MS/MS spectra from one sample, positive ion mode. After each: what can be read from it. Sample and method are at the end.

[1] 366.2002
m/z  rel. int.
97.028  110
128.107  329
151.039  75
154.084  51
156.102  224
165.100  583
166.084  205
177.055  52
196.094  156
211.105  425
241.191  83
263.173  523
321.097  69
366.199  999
Likely formula C16H29N3O5 ([M+Na]+, ion C16H29N3NaO5+). Estimated probability 0.97. RT = 2.9 min.
Peaks:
- 366.199 C16H29N3NaO5+ (precursor)
- 263.173 C13H24N2NaO2+ (loss of C3H5NO3)
- 241.191 C13H25N2O2+ (loss of C3H4NNaO3)
- 211.105 C8H16N2NaO3+ (loss of C8H13NO2)
- 196.094 C8H15NNaO3+ (loss of C8H14N2O2)
- 177.055 C10H9O3+ (loss of C6H20N3NaO2)
- 166.084 C7H13NNaO2+
- 165.100 C7H14N2NaO+
- 156.102 C8H14NO2+
- 154.084 C6H13NNaO2+
- 151.039 C8H7O3+
- 128.107 C7H14NO+
- 97.028 C5H5O2+

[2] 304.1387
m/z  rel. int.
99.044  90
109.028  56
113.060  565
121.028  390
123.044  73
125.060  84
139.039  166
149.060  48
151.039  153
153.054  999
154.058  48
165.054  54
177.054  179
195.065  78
Likely formula C13H18O7 ([M+NH4]+, ion C13H22NO7+). Estimated probability 1.00. RT = 2.9 min.
Peaks:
- 195.065 C10H11O4+ (loss of C3H11NO3)
- 177.054 C10H9O3+ (loss of C3H13NO4)
- 165.054 C9H9O3+ (loss of C4H13NO4)
- 153.054 C8H9O3+ (loss of C5H13NO4)
- 151.039 C8H7O3+ (loss of C5H15NO4)
- 149.060 C9H9O2+ (loss of C4H13NO5)
- 139.039 C7H7O3+ (loss of C6H15NO4)
- 125.060 C7H9O2+ (loss of C6H13NO5)
- 123.044 C7H7O2+ (loss of C6H15NO5)
- 121.028 C7H5O2+ (loss of C6H17NO5)
- 113.060 C6H9O2+ (loss of C7H13NO5)
- 109.028 C6H5O2+ (loss of C7H17NO5)
- 99.044 C5H7O2+

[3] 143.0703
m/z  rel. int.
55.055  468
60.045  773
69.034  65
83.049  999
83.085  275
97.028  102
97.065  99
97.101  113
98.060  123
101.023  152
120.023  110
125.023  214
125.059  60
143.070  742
Composition C7H11O3+; not identified further. Estimated probability 0.99. RT = 2.9 min.
Peaks:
- 143.070 C7H11O3+ (precursor)
- 125.059 C7H9O2+ (loss of H2O)
- 101.023 C4H5O3+ (loss of C3H6)
- 97.065 C6H9O+ (loss of CH2O2)
- 97.028 C5H5O2+ (loss of C2H6O)
- 83.049 C5H7O+ (loss of C2H4O2)
- 69.034 C4H5O+ (loss of C3H6O2)
- 55.055 C4H7+ (loss of C3H4O3)

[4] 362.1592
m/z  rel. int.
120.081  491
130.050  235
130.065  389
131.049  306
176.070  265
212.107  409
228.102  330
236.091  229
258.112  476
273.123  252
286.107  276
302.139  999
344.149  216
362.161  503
Likely formula C19H23NO6 ([M+H]+, ion C19H24NO6+). Likely class: Carboxylic acids and derivatives. Estimated probability 0.81. RT = 2.9 min.
Peaks:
- 362.161 C19H24NO6+ (precursor)
- 344.149 C19H22NO5+ (loss of H2O)
- 302.139 C17H20NO4+ (loss of C2H4O2)
- 286.107 C16H16NO4+ (loss of C3H8O2)
- 258.112 C15H16NO3+ (loss of C4H8O3)
- 236.091 C12H14NO4+ (loss of C7H10O2)
- 228.102 C14H14NO2+ (loss of C5H10O4)
- 212.107 C14H14NO+ (loss of C5H10O5)
- 176.070 C10H10NO2+ (loss of C9H14O4)
- 131.049 C9H7O+
- 130.065 C9H8N+
- 130.050 C5H8NO3+
- 120.081 C8H10N+

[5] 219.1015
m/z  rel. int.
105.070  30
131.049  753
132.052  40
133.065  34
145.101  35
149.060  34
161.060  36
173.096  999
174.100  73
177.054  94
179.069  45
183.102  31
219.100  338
Composition C13H15O3+; not identified further. Estimated probability 1.00. RT = 3.0 min.
Peaks:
- 219.100 C13H15O3+ (precursor)
- 179.069 C10H11O3+ (loss of C3H4)
- 177.054 C10H9O3+ (loss of C3H6)
- 173.096 C12H13O+ (loss of CH2O2)
- 131.049 C9H7O+ (loss of C4H8O2)

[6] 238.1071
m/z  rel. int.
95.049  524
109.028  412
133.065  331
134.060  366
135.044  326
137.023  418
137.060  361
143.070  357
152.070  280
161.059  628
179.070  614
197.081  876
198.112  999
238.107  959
Composition C12H16NO4+; not identified further. Estimated probability 0.99. RT = 3.0 min.
Peaks:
- 238.107 C12H16NO4+ (precursor)
- 197.081 C10H13O4+ (loss of C2H3N)
- 179.070 C10H11O3+ (loss of C2H5NO)
- 161.059 C10H9O2+ (loss of C2H7NO2)
- 152.070 C8H10NO2+ (loss of C4H6O2)
- 143.070 C7H11O3+ (loss of C5H5NO)
- 137.060 C8H9O2+ (loss of C4H7NO2)
- 137.023 C7H5O3+ (loss of C5H11NO)
- 135.044 C8H7O2+ (loss of C4H9NO2)
- 134.060 C8H8NO+ (loss of C4H8O3)
- 133.065 C9H9O+ (loss of C3H7NO3)
- 109.028 C6H5O2+ (loss of C6H11NO2)
- 95.049 C6H7O+ (loss of C6H9NO3)

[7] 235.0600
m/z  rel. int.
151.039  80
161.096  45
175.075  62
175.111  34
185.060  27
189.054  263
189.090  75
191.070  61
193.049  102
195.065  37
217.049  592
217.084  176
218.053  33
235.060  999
Composition C12H11O5+; not identified further. Estimated probability 1.00. RT = 3.0 min.
Peaks:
- 235.060 C12H11O5+ (precursor)
- 217.049 C12H9O4+ (loss of H2O)
- 193.049 C10H9O4+ (loss of C2H2O)
- 191.070 C11H11O3+ (loss of CO2)
- 189.054 C11H9O3+ (loss of CH2O2)
- 151.039 C8H7O3+ (loss of C4H4O2)

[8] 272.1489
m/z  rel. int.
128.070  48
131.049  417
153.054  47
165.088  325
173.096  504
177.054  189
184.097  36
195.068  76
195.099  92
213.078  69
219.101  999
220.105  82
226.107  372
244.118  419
Composition C13H22NO5+; not identified further. Estimated probability 0.93. RT = 3.0 min.
Peaks:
- 244.118 C11H18NO5+ (loss of C2H4)
- 226.107 C11H16NO4+ (loss of C2H6O)
- 219.101 C13H15O3+ (loss of 2 H2O + NH3)
- 177.054 C10H9O3+ (loss of C3H13NO2)
- 173.096 C12H13O+ (loss of CH9NO4)
- 153.054 C8H9O3+ (loss of C5H13NO2)
- 131.049 C9H7O+ (loss of C4H15NO4)

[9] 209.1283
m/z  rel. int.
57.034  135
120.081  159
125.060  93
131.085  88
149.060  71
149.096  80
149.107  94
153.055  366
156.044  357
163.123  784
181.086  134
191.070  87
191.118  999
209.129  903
Composition C11H17N2O2+; not identified further. Estimated probability 0.99. RT = 3.0 min.
Peaks:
- 209.129 C11H17N2O2+ (precursor)
- 191.118 C11H15N2O+ (loss of H2O)
- 163.123 C10H15N2+ (loss of CH2O2)
- 149.107 C9H13N2+ (loss of C2H4O2)
- 149.096 C10H13O+ (loss of CH4N2O)
- 149.060 C9H9O2+ (loss of C2H8N2)
- 131.085 C10H11+ (loss of CH6N2O2)
- 125.060 C7H9O2+ (loss of C4H8N2)
- 120.081 C8H10N+ (loss of C3H7NO2)
- 57.034 C3H5O+ (loss of C8H12N2O)

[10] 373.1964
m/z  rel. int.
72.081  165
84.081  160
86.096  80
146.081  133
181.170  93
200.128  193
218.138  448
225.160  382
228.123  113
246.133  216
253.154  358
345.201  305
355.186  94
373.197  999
Likely formula C17H28N2O7 ([M+H]+, ion C17H29N2O7+). Estimated probability 0.84. RT = 3.0 min.
Peaks:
- 373.197 C17H29N2O7+ (precursor)
- 355.186 C17H27N2O6+ (loss of H2O)
- 345.201 C16H29N2O6+ (loss of CO)
- 253.154 C13H21N2O3+ (loss of C4H8O4)
- 246.133 C11H20NO5+ (loss of C6H9NO2)
- 228.123 C11H18NO4+ (loss of C6H11NO3)
- 225.160 C12H21N2O2+ (loss of C5H8O5)
- 218.138 C10H20NO4+ (loss of C7H9NO3)
- 200.128 C10H18NO3+ (loss of C7H11NO4)
- 181.170 C11H21N2+ (loss of C6H8O7)
- 146.081 C6H12NO3+
- 86.096 C5H12N+
- 84.081 C5H10N+
- 72.081 C4H10N+

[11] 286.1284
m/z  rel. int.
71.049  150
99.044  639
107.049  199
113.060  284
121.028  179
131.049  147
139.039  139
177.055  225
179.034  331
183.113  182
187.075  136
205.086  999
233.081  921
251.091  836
Composition C13H20NO6+; not identified further. Estimated probability 0.99. RT = 3.0 min.
Peaks:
- 251.091 C13H15O5+ (loss of H2O + NH3)
- 233.081 C13H13O4+ (loss of 2 H2O + NH3)
- 205.086 C12H13O3+ (loss of CH7NO3)
- 187.075 C12H11O2+ (loss of CH9NO4)
- 177.055 C10H9O3+ (loss of C3H11NO3)
- 139.039 C7H7O3+ (loss of C6H13NO3)
- 131.049 C9H7O+ (loss of C4H13NO5)
- 121.028 C7H5O2+ (loss of C6H15NO4)
- 113.060 C6H9O2+ (loss of C7H11NO4)
- 107.049 C7H7O+ (loss of C6H13NO5)
- 99.044 C5H7O2+ (loss of C8H13NO4)
- 71.049 C4H7O+

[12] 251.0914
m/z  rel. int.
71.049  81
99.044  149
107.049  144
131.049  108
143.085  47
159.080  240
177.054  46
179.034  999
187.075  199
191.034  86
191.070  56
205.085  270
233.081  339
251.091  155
Composition C13H15O5+; not identified further. Estimated probability 1.00. RT = 3.0 min.
Peaks:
- 251.091 C13H15O5+ (precursor)
- 233.081 C13H13O4+ (loss of H2O)
- 205.085 C12H13O3+ (loss of CH2O2)
- 191.070 C11H11O3+ (loss of C2H4O2)
- 191.034 C10H7O4+ (loss of C3H8O)
- 187.075 C12H11O2+ (loss of CH2O2 + H2O)
- 179.034 C9H7O4+ (loss of C4H8O)
- 177.054 C10H9O3+ (loss of C3H6O2)
- 159.080 C11H11O+ (loss of C2H4O4)
- 143.085 C11H11+ (loss of C2H4O5)
- 131.049 C9H7O+ (loss of C4H8O4)
- 107.049 C7H7O+ (loss of C6H8O4)
- 99.044 C5H7O2+ (loss of C8H8O3)
- 71.049 C4H7O+ (loss of C9H8O4)

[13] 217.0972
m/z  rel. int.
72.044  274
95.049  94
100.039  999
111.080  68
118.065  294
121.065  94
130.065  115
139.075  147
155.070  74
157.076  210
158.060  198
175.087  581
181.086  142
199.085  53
Composition C12H13N2O2+; not identified further. Likely class: Indoles and derivatives. Estimated probability 1.00. RT = 3.0 min.
Peaks:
- 175.087 C10H11N2O+ (loss of C2H2O)
- 158.060 C10H8NO+ (loss of C2H5NO)
- 157.076 C10H9N2+ (loss of C2H4O2)
- 139.075 C8H11O2+ (loss of C4H2N2)
- 130.065 C9H8N+ (loss of C3H5NO2)
- 121.065 C8H9O+ (loss of C4H4N2O)
- 118.065 C8H8N+ (loss of C4H5NO2)
- 100.039 C4H6NO2+ (loss of C8H7N)
- 95.049 C6H7O+ (loss of C6H6N2O)
- 72.044 C3H6NO+ (loss of C9H7NO)

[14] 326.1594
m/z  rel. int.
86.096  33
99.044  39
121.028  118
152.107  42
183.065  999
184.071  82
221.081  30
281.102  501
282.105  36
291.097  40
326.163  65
Composition C16H24NO6+; not identified further. Estimated probability 0.98. RT = 3.0 min.
Peaks:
- 326.163 C16H24NO6+ (precursor)
- 281.102 C14H17O6+ (loss of C2H7N)
- 183.065 C9H11O4+ (loss of C7H13NO2)
- 152.107 C9H14NO+ (loss of C7H10O5)
- 121.028 C7H5O2+

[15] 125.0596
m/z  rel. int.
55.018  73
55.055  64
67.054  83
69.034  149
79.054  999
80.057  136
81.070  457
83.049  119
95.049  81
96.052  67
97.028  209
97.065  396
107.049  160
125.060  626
Composition C7H9O2+; not identified further. Estimated probability 1.00. RT = 3.1 min.
Peaks:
- 125.060 C7H9O2+ (precursor)
- 107.049 C7H7O+ (loss of H2O)
- 97.065 C6H9O+ (loss of CO)
- 97.028 C5H5O2+ (loss of C2H4)
- 95.049 C6H7O+ (loss of CH2O)
- 83.049 C5H7O+ (loss of C2H2O)
- 81.070 C6H9+ (loss of CO2)
- 79.054 C6H7+ (loss of CH2O2)
- 69.034 C4H5O+ (loss of C3H4O)
- 67.054 C5H7+ (loss of C2H2O2)
- 55.055 C4H7+ (loss of C3H2O2)
- 55.018 C3H3O+ (loss of C4H6O)

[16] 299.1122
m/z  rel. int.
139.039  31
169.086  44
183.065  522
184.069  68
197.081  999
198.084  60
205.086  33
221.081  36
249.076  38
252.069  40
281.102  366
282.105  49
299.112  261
Likely formula C14H18O7 ([M+H]+, ion C14H19O7+). Estimated probability 0.99. RT = 3.1 min.
Candidates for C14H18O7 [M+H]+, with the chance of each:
- COc1cc(C(C)(O)C(O)C(C)=CC(=O)O)oc(=O)c1C (in silico) 0.10
- something else 0.90
Peaks:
- 299.112 C14H19O7+ (precursor)
- 281.102 C14H17O6+ (loss of H2O)
- 197.081 C10H13O4+ (loss of C4H6O3)
- 183.065 C9H11O4+ (loss of C5H8O3)
- 169.086 C9H13O3+ (loss of C5H6O4)

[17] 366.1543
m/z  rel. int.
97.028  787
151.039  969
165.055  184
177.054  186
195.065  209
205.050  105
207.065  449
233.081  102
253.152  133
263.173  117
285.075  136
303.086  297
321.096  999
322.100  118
Likely formula C18H20O7 ([M+NH4]+, ion C18H24NO7+). Estimated probability 0.98. RT = 3.1 min.
Peaks:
- 321.096 C16H17O7+ (loss of C2H7N)
- 303.086 C16H15O6+ (loss of C2H9NO)
- 285.075 C16H13O5+ (loss of C2H11NO2)
- 233.081 C13H13O4+ (loss of C5H11NO3)
- 207.065 C11H11O4+ (loss of C7H13NO3)
- 205.050 C11H9O4+ (loss of C7H15NO3)
- 195.065 C10H11O4+ (loss of C8H13NO3)
- 177.054 C10H9O3+ (loss of C8H15NO4)
- 165.055 C9H9O3+
- 151.039 C8H7O3+
- 97.028 C5H5O2+

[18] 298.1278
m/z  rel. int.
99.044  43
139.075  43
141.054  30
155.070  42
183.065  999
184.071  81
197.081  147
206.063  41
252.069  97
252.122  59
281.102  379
Composition C14H20NO6+; not identified further. Estimated probability 1.00. RT = 3.2 min.
Peaks:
- 281.102 C14H17O6+ (loss of NH3)
- 252.122 C13H18NO4+ (loss of CH2O2)
- 197.081 C10H13O4+ (loss of C4H7NO2)
- 183.065 C9H11O4+ (loss of C5H9NO2)
- 155.070 C8H11O3+ (loss of C6H9NO3)
- 139.075 C8H11O2+ (loss of C6H9NO4)
- 99.044 C5H7O2+ (loss of C9H13NO4)

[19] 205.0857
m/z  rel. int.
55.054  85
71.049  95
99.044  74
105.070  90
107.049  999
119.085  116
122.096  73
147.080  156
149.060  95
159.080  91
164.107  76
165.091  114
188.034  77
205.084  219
Composition C12H13O3+; not identified further. Possibly formed in the source. Estimated probability 1.00. RT = 3.2 min.
Peaks:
- 205.084 C12H13O3+ (precursor)
- 159.080 C11H11O+ (loss of CH2O2)
- 149.060 C9H9O2+ (loss of C3H4O)
- 147.080 C10H11O+ (loss of C2H2O2)
- 119.085 C9H11+ (loss of C3H2O3)
- 107.049 C7H7O+ (loss of C5H6O2)
- 105.070 C8H9+ (loss of C4H4O3)
- 99.044 C5H7O2+ (loss of C7H6O)
- 71.049 C4H7O+ (loss of C8H6O2)
- 55.054 C4H7+ (loss of C8H6O3)

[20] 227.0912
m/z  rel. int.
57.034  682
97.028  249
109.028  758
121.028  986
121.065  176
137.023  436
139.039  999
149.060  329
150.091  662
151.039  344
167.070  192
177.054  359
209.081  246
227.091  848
Likely formula C11H14O5 ([M+H]+, ion C11H15O5+). Estimated probability 0.82. RT = 3.2 min.
Candidates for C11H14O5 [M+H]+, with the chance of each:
- Sarracenin, COC(=O)C1=COC2OC3CC1C2C(C)O3 0.20
- COC(=O)C1=COC2OC3OC(C)CC2C13 0.06
- (2'-oxodelitpyrone A, CCC(=O)C(O)c1c(OC)cc(=O)oc1C 0.03
- something else 0.71
Peaks:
- 227.091 C11H15O5+ (precursor)
- 209.081 C11H13O4+ (loss of H2O)
- 177.054 C10H9O3+ (loss of CH6O2)
- 167.070 C9H11O3+ (loss of C2H4O2)
- 151.039 C8H7O3+ (loss of C3H8O2)
- 149.060 C9H9O2+ (loss of C2H6O3)
- 139.039 C7H7O3+ (loss of C4H8O2)
- 137.023 C7H5O3+ (loss of C4H10O2)
- 121.065 C8H9O+ (loss of C3H6O4)
- 121.028 C7H5O2+ (loss of C4H10O3)
- 109.028 C6H5O2+ (loss of C5H10O3)
- 97.028 C5H5O2+ (loss of C6H10O3)
- 57.034 C3H5O+ (loss of C8H10O4)

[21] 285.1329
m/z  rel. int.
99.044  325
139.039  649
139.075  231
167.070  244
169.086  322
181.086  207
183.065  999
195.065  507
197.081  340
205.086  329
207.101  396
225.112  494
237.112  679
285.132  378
Likely formula C14H20O6 ([M+H]+, ion C14H21O6+). Estimated probability 0.96. RT = 3.2 min.
Peaks:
- 285.132 C14H21O6+ (precursor)
- 237.112 C13H17O4+ (loss of CH4O2)
- 225.112 C12H17O4+ (loss of C2H4O2)
- 207.101 C12H15O3+ (loss of C2H6O3)
- 205.086 C12H13O3+ (loss of C2H8O3)
- 197.081 C10H13O4+ (loss of C4H8O2)
- 195.065 C10H11O4+ (loss of C4H10O2)
- 183.065 C9H11O4+ (loss of C5H10O2)
- 181.086 C10H13O3+ (loss of C4H8O3)
- 169.086 C9H13O3+ (loss of C5H8O3)
- 167.070 C9H11O3+ (loss of C5H10O3)
- 139.075 C8H11O2+ (loss of C6H10O4)
- 139.039 C7H7O3+ (loss of C7H14O3)
- 99.044 C5H7O2+ (loss of C9H14O4)

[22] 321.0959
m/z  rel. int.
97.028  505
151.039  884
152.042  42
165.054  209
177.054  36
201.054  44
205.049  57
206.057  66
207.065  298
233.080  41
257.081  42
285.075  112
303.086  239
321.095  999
Composition C16H17O7+; not identified further. Estimated probability 0.99. RT = 3.2 min.
Peaks:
- 321.095 C16H17O7+ (precursor)
- 303.086 C16H15O6+ (loss of H2O)
- 285.075 C16H13O5+ (loss of 2 H2O)
- 257.081 C15H13O4+ (loss of CH2O2 + H2O)
- 233.080 C13H13O4+ (loss of C3H4O3)
- 207.065 C11H11O4+ (loss of C5H6O3)
- 205.049 C11H9O4+ (loss of C5H8O3)
- 201.054 C12H9O3+ (loss of C4H8O4)
- 177.054 C10H9O3+ (loss of C6H8O4)
- 165.054 C9H9O3+ (loss of C7H8O4)
- 151.039 C8H7O3+ (loss of C8H10O4)
- 97.028 C5H5O2+

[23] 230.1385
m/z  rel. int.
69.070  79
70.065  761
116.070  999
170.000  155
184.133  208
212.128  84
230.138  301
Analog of 3-hydroxydecanoyl proline (CCCCCCCC(O)CC(=O)N1CCCC1C(=O)O); mass difference -56.0626, -C4H8. Formula C11H19NO4, [M+H]+. Suggests C4H8 fewer (shorter chain). The formula is firmer than the structure. RT = 3.2 min.
Peaks:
- 230.138 C11H20NO4+ (precursor)
- 212.128 C11H18NO3+ (loss of H2O)
- 184.133 C10H18NO2+ (loss of CH2O2)
- 116.070 C5H10NO2+ (loss of C6H10O2)
- 70.065 C4H8N+ (loss of C7H12O4)
- 69.070 C5H9+ (loss of C6H11NO4)

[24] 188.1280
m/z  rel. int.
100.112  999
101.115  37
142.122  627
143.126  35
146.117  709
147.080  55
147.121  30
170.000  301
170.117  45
Likely formula C9H17NO3 ([M+H]+, ion C9H18NO3+). Likely class: Carboxylic acids and derivatives. Estimated probability 0.98. RT = 3.2 min.
Candidates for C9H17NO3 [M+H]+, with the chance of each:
- 2-acetamidoheptanoic acid, CCCCCC(NC(C)=O)C(=O)O 0.32
- something else 0.68
Peaks:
- 170.117 C9H16NO2+ (loss of H2O)
- 146.117 C7H16NO2+ (loss of C2H2O)
- 142.122 C8H16NO+ (loss of CH2O2)
- 100.112 C6H14N+ (loss of C3H4O3)

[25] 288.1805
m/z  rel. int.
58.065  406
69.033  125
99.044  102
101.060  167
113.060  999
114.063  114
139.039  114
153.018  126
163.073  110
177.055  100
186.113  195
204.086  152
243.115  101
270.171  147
Composition C14H26NO5+; not identified further. Estimated probability 0.98. RT = 3.3 min.
Peaks:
- 204.086 C8H14NO5+ (loss of C6H12)
- 186.113 C9H16NO3+ (loss of C5H10O2)
- 153.018 C7H5O4+ (loss of C7H21NO)
- 139.039 C7H7O3+ (loss of C7H19NO2)
- 113.060 C6H9O2+ (loss of C8H17NO3)
- 101.060 C5H9O2+ (loss of C9H17NO3)
- 99.044 C5H7O2+ (loss of C9H19NO3)
- 69.033 C4H5O+

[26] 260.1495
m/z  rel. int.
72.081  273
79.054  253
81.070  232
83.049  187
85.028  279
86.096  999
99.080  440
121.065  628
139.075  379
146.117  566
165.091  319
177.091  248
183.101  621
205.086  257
Composition C12H22NO5+; not identified further. Estimated probability 1.00. RT = 3.3 min.
Peaks:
- 183.101 C10H15O3+ (loss of C2H7NO2)
- 177.091 C11H13O2+ (loss of CH9NO3)
- 165.091 C10H13O2+ (loss of C2H9NO3)
- 139.075 C8H11O2+ (loss of C4H11NO3)
- 121.065 C8H9O+ (loss of C4H13NO4)
- 99.080 C6H11O+ (loss of C6H11NO4)
- 85.028 C4H5O2+ (loss of C8H17NO3)
- 83.049 C5H7O+ (loss of C7H15NO4)
- 81.070 C6H9+ (loss of C6H13NO5)
- 79.054 C6H7+ (loss of C6H15NO5)

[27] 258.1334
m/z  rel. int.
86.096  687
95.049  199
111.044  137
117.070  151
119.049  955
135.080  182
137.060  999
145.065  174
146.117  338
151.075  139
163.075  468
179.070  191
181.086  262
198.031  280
Composition C12H20NO5+; not identified further. Estimated probability 0.96. RT = 3.3 min.
Peaks:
- 181.086 C10H13O3+ (loss of C2H7NO2)
- 179.070 C10H11O3+ (loss of C2H9NO2)
- 163.075 C10H11O2+ (loss of C2H9NO3)
- 151.075 C9H11O2+ (loss of C3H9NO3)
- 145.065 C10H9O+ (loss of C2H11NO4)
- 137.060 C8H9O2+ (loss of C4H11NO3)
- 135.080 C9H11O+ (loss of C3H9NO4)
- 119.049 C8H7O+ (loss of C4H13NO4)
- 117.070 C9H9+ (loss of C3H11NO5)
- 111.044 C6H7O2+ (loss of C6H13NO3)
- 95.049 C6H7O+ (loss of C6H13NO4)

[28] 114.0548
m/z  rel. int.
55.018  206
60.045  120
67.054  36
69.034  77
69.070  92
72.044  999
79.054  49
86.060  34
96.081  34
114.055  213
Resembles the [M+H]+ spectrum of 5,6-Dihydrouracil (O=C1CCNC(=O)N1, m/z 115.0502); the precursor differs by +CH -N. Likely C5H7NO2, observed as [M+H]+. The formula is firmer than the structure. RT = 3.3 min.
Peaks:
- 114.055 C5H8NO2+ (precursor)
- 86.060 C4H8NO+ (loss of CO)
- 72.044 C3H6NO+ (loss of C2H2O)
- 69.034 C4H5O+ (loss of CH3NO)
- 60.045 C2H6NO+ (loss of C3H2O)
- 55.018 C3H3O+ (loss of C2H5NO)

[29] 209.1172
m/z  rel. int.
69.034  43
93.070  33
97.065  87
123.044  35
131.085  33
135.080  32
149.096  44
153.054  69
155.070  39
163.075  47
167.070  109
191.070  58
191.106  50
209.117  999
Precursor ion composition C12H17O3+; no structure assigned. RT = 3.4 min.
Peaks:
- 209.117 C12H17O3+ (precursor)
- 191.106 C12H15O2+ (loss of H2O)
- 167.070 C9H11O3+ (loss of C3H6)
- 163.075 C10H11O2+ (loss of C2H6O)
- 155.070 C8H11O3+ (loss of C4H6)
- 153.054 C8H9O3+ (loss of C4H8)
- 149.096 C10H13O+ (loss of C2H4O2)
- 135.080 C9H11O+ (loss of C3H6O2)
- 131.085 C10H11+ (loss of C2H6O3)
- 123.044 C7H7O2+ (loss of C5H10O)
- 97.065 C6H9O+ (loss of C6H8O2)
- 93.070 C7H9+ (loss of C5H8O3)
- 69.034 C4H5O+ (loss of C8H12O2)

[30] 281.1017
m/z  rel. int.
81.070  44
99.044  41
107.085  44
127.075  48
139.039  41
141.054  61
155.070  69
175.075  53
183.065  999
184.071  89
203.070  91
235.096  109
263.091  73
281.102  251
Likely formula C14H16O6 ([M+H]+, ion C14H17O6+). Estimated probability 0.88. RT = 3.4 min.
Peaks:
- 281.102 C14H17O6+ (precursor)
- 263.091 C14H15O5+ (loss of H2O)
- 235.096 C13H15O4+ (loss of CH2O2)
- 203.070 C12H11O3+ (loss of C2H6O3)
- 183.065 C9H11O4+ (loss of C5H6O2)
- 175.075 C11H11O2+ (loss of C3H6O4)
- 155.070 C8H11O3+ (loss of C6H6O3)
- 141.054 C7H9O3+ (loss of C7H8O3)
- 139.039 C7H7O3+ (loss of C7H10O3)
- 127.075 C7H11O2+ (loss of C7H6O4)
- 107.085 C8H11+ (loss of C6H6O6)
- 99.044 C5H7O2+ (loss of C9H10O4)
- 81.070 C6H9+

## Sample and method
Organism: Alternaria
Mass spectrometer: Q Exactive
Study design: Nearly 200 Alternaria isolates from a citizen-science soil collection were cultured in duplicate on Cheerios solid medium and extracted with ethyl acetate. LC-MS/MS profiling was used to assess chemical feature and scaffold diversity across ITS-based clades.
Run details: time: 3 weeks; material: fungal culture extract; extract: ethyl acetate; method: C18 reverse phase, positive ESI, Q Exactive
Title: Chemical and Genetic Fungal Diversity
